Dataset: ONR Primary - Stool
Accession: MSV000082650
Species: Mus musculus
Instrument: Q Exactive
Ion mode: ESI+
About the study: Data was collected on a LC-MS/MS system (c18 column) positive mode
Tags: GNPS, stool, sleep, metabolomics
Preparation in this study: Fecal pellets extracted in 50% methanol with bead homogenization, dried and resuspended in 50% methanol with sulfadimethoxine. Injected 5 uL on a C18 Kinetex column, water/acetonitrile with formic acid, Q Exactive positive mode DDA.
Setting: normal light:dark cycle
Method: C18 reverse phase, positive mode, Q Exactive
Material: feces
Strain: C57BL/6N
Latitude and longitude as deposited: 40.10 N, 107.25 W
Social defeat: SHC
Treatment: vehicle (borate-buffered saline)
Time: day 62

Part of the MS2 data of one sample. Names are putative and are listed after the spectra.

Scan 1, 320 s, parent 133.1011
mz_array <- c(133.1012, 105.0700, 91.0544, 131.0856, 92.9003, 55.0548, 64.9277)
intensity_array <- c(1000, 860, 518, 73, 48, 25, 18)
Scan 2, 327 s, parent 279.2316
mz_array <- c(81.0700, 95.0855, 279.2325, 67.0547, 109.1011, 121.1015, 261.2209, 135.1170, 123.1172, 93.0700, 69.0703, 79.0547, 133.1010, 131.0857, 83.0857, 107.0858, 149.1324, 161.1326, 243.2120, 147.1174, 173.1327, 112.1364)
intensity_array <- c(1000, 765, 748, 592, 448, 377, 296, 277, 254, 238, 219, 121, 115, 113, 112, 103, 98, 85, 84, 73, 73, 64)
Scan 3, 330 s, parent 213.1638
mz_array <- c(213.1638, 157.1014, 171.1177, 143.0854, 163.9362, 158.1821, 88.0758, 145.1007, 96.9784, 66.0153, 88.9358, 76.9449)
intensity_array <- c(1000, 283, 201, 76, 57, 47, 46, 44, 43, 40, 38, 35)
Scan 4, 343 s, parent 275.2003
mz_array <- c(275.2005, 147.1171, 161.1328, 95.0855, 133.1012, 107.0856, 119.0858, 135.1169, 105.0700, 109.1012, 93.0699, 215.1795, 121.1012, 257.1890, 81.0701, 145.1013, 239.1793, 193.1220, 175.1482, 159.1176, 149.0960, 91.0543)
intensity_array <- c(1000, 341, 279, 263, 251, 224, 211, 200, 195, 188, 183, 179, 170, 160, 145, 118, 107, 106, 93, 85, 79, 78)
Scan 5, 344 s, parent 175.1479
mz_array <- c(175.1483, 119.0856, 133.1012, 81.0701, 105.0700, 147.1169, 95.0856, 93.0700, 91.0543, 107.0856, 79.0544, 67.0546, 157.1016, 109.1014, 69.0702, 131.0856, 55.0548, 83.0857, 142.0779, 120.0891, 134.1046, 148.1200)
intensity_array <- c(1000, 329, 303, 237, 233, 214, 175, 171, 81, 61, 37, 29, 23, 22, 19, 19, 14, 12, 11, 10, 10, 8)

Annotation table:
1 (133.1011): Composition C10H13+; not identified further.
Assigned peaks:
- 133.1012 = C10H13+ (precursor)
- 105.0700 = C8H9+
- 91.0544 = C7H7+
2 (279.2316): Composition C18H31O2+; not identified further. Class: Fatty Acyls.
Assigned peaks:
- 279.2325 = C18H31O2+ (precursor)
- 261.2209 = C18H29O+
- 243.2120 = C18H27+
- 161.1326 = C12H17+
- 149.1324 = C11H17+
- 147.1174 = C11H15+
- 135.1170 = C10H15+
- 133.1010 = C10H13+
- 131.0857 = C10H11+
- 123.1172 = C9H15+
- 121.1015 = C9H13+
- 109.1011 = C8H13+
- 107.0858 = C8H11+
- 95.0855 = C7H11+
- 93.0700 = C7H9+
- 83.0857 = C6H11+
- 81.0700 = C6H9+
- 79.0547 = C6H7+
- 69.0703 = C5H9+
- 67.0547 = C5H7+
3 (213.1638): Composition C16H21+; not identified further.
Assigned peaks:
- 213.1638 = C16H21+ (precursor)
- 171.1177 = C13H15+
- 157.1014 = C12H13+
- 145.1007 = C11H13+
- 143.0854 = C11H11+
4 (275.2003): Composition C18H27O2+; not identified further. Class: Fatty Acyls.
Assigned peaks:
- 275.2005 = C18H27O2+ (precursor)
- 239.1793 = C18H23+
- 215.1795 = C16H23+
- 193.1220 = C12H17O2+
- 175.1482 = C13H19+
- 161.1328 = C12H17+
- 159.1176 = C12H15+
- 149.0960 = C10H13O+
- 147.1171 = C11H15+
- 145.1013 = C11H13+
- 135.1169 = C10H15+
- 133.1012 = C10H13+
- 121.1012 = C9H13+
- 119.0858 = C9H11+
- 109.1012 = C8H13+
- 107.0856 = C8H11+
- 105.0700 = C8H9+
- 95.0855 = C7H11+
- 93.0699 = C7H9+
- 91.0543 = C7H7+
- 81.0701 = C6H9+
5 (175.1479): Composition C13H19+; not identified further.
Assigned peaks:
- 175.1483 = C13H19+ (precursor)
- 147.1169 = C11H15+
- 133.1012 = C10H13+
- 131.0856 = C10H11+
- 119.0856 = C9H11+
- 109.1014 = C8H13+
- 107.0856 = C8H11+
- 105.0700 = C8H9+
- 95.0856 = C7H11+
- 93.0700 = C7H9+
- 91.0543 = C7H7+
- 81.0701 = C6H9+
- 79.0544 = C6H7+
- 69.0702 = C5H9+
- 67.0546 = C5H7+
- 55.0548 = C4H7+
Candidates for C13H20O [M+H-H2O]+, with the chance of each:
- 2,5,5-trimethyl-1,3,6,7-tetrahydronaphthalen-2-ol, CC1(O)CC=C2C(=CCCC2(C)C)C1: 0.12
- CC1=CC2=CC(O)CC(C)(C)C2CC1 (in silico): 0.03
- not listed: 0.85
